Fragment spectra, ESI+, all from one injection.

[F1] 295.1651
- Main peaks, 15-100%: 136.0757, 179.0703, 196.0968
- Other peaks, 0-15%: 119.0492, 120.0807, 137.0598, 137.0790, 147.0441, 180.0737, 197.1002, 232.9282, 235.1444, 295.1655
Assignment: C15H23N2O4+; most likely C15H22N2O4 as [M+H]+. No structure assigned. Retention time: 115 s.
Assigned peaks: 295.1655: precursor; 196.0968: C10H14NO3+ (loss of C5H9NO); 179.0703: C10H11O3+ (loss of C5H12N2O); 147.0441: C9H7O2+ (loss of C6H16N2O2); 137.0598: C8H9O2+ (loss of C7H14N2O2); 136.0757: C8H10NO+ (loss of C7H13NO3); 119.0492: C8H7O+ (loss of C7H16N2O3)
Structure candidates for C15H22N2O4 [M+H]+, most likely first: COC(=O)C(Cc1ccc(O)cc1)NC(=O)C(N)C(C)C (18%); other (82%)

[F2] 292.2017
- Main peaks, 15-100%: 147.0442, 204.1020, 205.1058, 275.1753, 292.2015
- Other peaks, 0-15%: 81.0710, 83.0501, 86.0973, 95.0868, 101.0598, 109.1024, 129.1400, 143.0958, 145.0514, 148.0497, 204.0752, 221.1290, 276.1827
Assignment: The ion is C16H26N3O2+. Retention time: 142 s.
Assigned peaks: 292.2015: precursor; 275.1753: C16H23N2O2+ (loss of NH3); 221.1290: C12H17N2O2+ (loss of C4H9N); 204.1020: C12H14NO2+ (loss of C4H12N2); 147.0442: C9H7O2+ (loss of C7H19N3); 101.0598: C5H9O2+ (loss of C11H17N3); 86.0973: C5H12N+; 83.0501: C5H7O+

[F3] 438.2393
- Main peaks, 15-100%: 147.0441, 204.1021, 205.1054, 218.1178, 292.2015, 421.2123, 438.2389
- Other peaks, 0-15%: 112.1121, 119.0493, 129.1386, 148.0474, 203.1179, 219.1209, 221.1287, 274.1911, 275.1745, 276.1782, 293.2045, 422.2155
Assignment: The ion is C25H32N3O4+. Retention time: 156 s.
Assigned peaks: 438.2389: precursor; 421.2123: C25H29N2O4+ (loss of NH3); 292.2015: C16H26N3O2+ (loss of C9H6O2); 275.1745: C16H23N2O2+ (loss of C9H9NO2); 274.1911: C16H24N3O+ (loss of C9H8O3); 221.1287: C12H17N2O2+; 218.1178: C13H16NO2+; 204.1021: C12H14NO2+; 203.1179: C12H15N2O+; 147.0441: C9H7O2+; 119.0493: C8H7O+

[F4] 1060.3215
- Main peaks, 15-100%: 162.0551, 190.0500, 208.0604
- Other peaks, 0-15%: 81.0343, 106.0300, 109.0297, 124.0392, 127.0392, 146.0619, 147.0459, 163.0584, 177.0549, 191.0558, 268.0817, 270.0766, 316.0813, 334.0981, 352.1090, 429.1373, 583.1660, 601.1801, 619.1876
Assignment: No annotation. Retention time: 161 s.

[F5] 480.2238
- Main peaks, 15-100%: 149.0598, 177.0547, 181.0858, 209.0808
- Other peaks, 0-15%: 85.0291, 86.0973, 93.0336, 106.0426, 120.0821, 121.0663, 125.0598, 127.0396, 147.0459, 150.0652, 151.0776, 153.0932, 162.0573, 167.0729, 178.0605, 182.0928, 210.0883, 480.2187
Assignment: C24H34NO9+; most likely C24H30O9 as [M+NH4]+. No structure assigned. Retention time: 147 s.
Assigned peaks: 480.2187: precursor; 210.0883: C11H14O4+•; 209.0808: C11H13O4+; 181.0858: C10H13O3+; 177.0547: C10H9O3+; 149.0598: C9H9O2+; 125.0598: C7H9O2+; 93.0336: C6H5O+

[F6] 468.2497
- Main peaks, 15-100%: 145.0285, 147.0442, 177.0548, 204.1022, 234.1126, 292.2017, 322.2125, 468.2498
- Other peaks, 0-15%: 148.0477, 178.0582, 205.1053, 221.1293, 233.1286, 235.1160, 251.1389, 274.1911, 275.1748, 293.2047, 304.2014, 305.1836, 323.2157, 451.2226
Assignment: The ion is C26H34N3O5+. Class: Cinnamic acids and derivatives. Retention time: 154 s.
Assigned peaks: 468.2498: precursor; 451.2226: C26H31N2O5+ (loss of NH3); 322.2125: C17H28N3O3+ (loss of C9H6O2); 304.2014: C17H26N3O2+ (loss of C9H8O3); 292.2017: C16H26N3O2+ (loss of C10H8O3); 275.1748: C16H23N2O2+ (loss of C10H11NO3); 274.1911: C16H24N3O+ (loss of C10H10O4); 251.1389: C13H19N2O3+; 234.1126: C13H16NO3+; 233.1286: C13H17N2O2+; 221.1293: C12H17N2O2+; 204.1022: C12H14NO2+; 177.0548: C10H9O3+; 147.0442: C9H7O2+; 145.0285: C9H5O2+

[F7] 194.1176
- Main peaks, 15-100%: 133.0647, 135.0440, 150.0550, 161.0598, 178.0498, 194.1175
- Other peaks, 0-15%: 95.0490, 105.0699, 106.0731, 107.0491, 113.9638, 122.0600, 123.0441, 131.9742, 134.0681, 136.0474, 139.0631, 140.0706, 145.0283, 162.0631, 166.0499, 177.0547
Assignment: The ion is C11H16NO2+. Retention time: 102 s.
Assigned peaks: 194.1175: precursor; 150.0550: C8H8NO2+ (loss of C3H8); 140.0706: C7H10NO2+ (loss of C4H6); 135.0440: C8H7O2+ (loss of C3H9N); 133.0647: C9H9O+ (loss of C2H7NO); 123.0441: C7H7O2+ (loss of C4H9N); 122.0600: C7H8NO+ (loss of C4H8O); 107.0491: C7H7O+ (loss of C4H9NO); 105.0699: C8H9+ (loss of C3H7NO2); 95.0490: C6H7O+ (loss of C5H9NO)

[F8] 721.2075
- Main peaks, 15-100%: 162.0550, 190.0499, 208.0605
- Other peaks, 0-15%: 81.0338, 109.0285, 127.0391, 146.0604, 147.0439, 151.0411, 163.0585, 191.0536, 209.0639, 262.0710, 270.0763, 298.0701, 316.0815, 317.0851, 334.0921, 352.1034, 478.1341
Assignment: Unknown. Retention time: 141 s.

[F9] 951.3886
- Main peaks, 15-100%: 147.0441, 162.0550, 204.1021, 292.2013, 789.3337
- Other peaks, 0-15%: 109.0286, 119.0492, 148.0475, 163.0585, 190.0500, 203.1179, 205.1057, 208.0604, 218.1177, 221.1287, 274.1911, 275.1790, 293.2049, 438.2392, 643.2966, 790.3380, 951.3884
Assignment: Not annotated. Retention time: 143 s.

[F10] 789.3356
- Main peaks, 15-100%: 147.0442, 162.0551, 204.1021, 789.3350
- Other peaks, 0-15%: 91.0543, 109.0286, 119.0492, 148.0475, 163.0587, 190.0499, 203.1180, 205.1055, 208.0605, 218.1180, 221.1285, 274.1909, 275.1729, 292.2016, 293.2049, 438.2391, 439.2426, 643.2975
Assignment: Not annotated. Retention time: 154 s.

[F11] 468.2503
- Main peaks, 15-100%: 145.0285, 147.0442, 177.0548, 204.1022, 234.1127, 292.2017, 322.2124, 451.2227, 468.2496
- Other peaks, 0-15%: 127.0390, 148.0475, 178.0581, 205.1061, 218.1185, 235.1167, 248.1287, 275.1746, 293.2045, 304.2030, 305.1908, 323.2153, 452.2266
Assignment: The ion is C26H34N3O5+. Class: Cinnamic acids and derivatives. Retention time: 160 s.
Assigned peaks: 468.2496: precursor; 451.2227: C26H31N2O5+ (loss of NH3); 322.2124: C17H28N3O3+ (loss of C9H6O2); 305.1908: C22H25O+ (loss of C4H9N3O4); 304.2030: C17H26N3O2+ (loss of C9H8O3); 292.2017: C16H26N3O2+ (loss of C10H8O3); 275.1746: C16H23N2O2+ (loss of C10H11NO3); 248.1287: C14H18NO3+; 234.1127: C13H16NO3+; 218.1185: C13H16NO2+; 204.1022: C12H14NO2+; 177.0548: C10H9O3+; 147.0442: C9H7O2+; 145.0285: C9H5O2+; 127.0390: C6H7O3+

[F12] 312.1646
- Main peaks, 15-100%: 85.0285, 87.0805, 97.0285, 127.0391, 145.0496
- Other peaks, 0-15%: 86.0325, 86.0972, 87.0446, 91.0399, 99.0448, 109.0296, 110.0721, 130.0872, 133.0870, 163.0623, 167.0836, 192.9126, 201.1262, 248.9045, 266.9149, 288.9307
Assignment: C12H26NO8+; most likely C12H22O8 as [M+NH4]+. No structure assigned. Retention time: 102 s.
Assigned peaks: 145.0496: C6H9O4+ (loss of C6H17NO4); 127.0391: C6H7O3+ (loss of C6H19NO5); 109.0296: C6H5O2+; 97.0285: C5H5O2+; 91.0399: C3H7O3+; 87.0805: C5H11O+; 85.0285: C4H5O2+

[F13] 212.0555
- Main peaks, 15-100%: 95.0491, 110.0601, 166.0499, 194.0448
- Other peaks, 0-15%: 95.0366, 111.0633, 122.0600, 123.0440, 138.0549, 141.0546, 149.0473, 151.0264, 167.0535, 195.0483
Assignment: The ion is C9H10NO5+. Retention time: 128 s.
Assigned peaks: 194.0448: C9H8NO4+ (loss of H2O); 166.0499: C8H8NO3+ (loss of CH2O2); 138.0549: C7H8NO2+ (loss of C2H2O3); 123.0440: C7H7O2+ (loss of C2H3NO3); 122.0600: C7H8NO+ (loss of C2H2O4); 110.0601: C6H8NO+ (loss of C3H2O4); 95.0491: C6H7O+ (loss of C3H3NO4)

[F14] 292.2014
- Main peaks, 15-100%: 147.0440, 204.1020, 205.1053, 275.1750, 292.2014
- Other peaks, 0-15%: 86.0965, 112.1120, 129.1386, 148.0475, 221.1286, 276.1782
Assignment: The ion is C16H26N3O2+. Retention time: 148 s.
Assigned peaks: 292.2014: precursor; 275.1750: C16H23N2O2+ (loss of NH3); 221.1286: C12H17N2O2+ (loss of C4H9N); 204.1020: C12H14NO2+ (loss of C4H12N2); 147.0440: C9H7O2+ (loss of C7H19N3); 86.0965: C5H12N+

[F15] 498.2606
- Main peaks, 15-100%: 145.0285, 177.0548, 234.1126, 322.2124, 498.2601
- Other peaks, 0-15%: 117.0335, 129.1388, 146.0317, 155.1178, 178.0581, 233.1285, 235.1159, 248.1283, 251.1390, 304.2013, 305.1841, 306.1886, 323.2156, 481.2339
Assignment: Putatively Di-feruloyl-spermidine (C27H35N3O6, [M+H]+): COc1cc(C=CC(=O)NCCCCNCCCNC(=O)C=Cc2ccc(O)c(OC)c2)ccc1O Stereochemistry is not determined. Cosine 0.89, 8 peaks. Retention time: 157 s.
Assigned peaks: 498.2601: precursor; 322.2124: C17H28N3O3+ (loss of C10H8O3); 234.1126: C13H16NO3+; 177.0548: C10H9O3+ feruloyl acylium; 145.0285: C9H5O2+

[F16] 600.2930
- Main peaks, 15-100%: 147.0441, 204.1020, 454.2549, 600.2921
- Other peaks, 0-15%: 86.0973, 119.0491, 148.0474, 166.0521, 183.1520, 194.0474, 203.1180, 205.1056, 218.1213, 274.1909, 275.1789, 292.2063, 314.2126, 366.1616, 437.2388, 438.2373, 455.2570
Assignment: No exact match. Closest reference: Dicoumaroyl Spermidine, O=C(C=Cc1ccc(O)cc1)NCCCCNCCCNC(=O)C=Cc1ccc(O)cc1 ([M+H]+ 438.2387), shifted by +162.0528 (+C6H10O5). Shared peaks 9, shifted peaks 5. Formula C31H41N3O9, [M+H]+. The scaffold is a hypothesis. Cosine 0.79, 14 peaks. Retention time: 120 s.
Assigned peaks: 600.2921: precursor; 454.2549: C22H36N3O7+ (loss of C9H6O2); 438.2373: C25H32N3O4+ (loss of C6H10O5); 292.2063: C21H26N+; 275.1789: C21H23+; 274.1909: C16H24N3O+; 204.1020: C12H14NO2+; 203.1180: C12H15N2O+; 147.0441: C9H7O2+; 119.0491: C8H7O+

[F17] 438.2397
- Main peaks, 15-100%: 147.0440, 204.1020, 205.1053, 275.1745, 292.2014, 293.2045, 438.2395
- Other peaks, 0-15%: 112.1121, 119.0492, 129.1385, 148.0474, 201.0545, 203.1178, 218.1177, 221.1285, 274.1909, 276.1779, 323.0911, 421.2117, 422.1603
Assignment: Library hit: Dicoumaroyl Spermidine; C25H31N3O4; [M+H]+; O=C(C=Cc1ccc(O)cc1)NCCCCNCCCNC(=O)C=Cc1ccc(O)cc1. A positional isomer or stereoisomer could give the same spectrum. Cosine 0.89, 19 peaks. Retention time: 144 s.
Assigned peaks: 438.2395: precursor; 421.2117: C25H29N2O4+ (loss of NH3); 292.2014: C16H26N3O2+ (loss of C9H6O2); 275.1745: C16H23N2O2+ (loss of C9H9NO2); 274.1909: C16H24N3O+ (loss of C9H8O3); 221.1285: C12H17N2O2+; 204.1020: C12H14NO2+; 203.1178: C12H15N2O+; 147.0440: C9H7O2+ coumaroyl acylium; 129.1385: C7H17N2+; 119.0492: C8H7O+

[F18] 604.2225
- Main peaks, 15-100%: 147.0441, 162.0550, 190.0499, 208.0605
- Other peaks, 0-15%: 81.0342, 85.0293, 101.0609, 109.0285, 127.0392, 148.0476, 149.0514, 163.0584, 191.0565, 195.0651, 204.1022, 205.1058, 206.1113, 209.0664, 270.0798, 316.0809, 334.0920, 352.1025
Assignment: No annotation. Retention time: 124 s.

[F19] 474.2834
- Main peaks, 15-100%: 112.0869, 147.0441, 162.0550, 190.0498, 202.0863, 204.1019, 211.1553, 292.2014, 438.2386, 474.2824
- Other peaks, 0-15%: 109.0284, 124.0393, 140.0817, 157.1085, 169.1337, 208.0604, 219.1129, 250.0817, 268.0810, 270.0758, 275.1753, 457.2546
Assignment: Unassigned. Retention time: 142 s.

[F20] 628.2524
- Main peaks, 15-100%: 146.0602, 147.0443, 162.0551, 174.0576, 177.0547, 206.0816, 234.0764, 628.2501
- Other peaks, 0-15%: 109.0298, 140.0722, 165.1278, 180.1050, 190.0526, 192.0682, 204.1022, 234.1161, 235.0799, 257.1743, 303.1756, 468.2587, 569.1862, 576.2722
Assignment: Not annotated. Retention time: 150 s.

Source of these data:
Species: Zea mays
MS platform: Q-Exactive
Preparation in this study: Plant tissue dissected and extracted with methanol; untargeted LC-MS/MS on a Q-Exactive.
Treatment: untreated control
Extract: methanol
Material: corn plant tissue
Study: Corn-Bacillus Interaction V
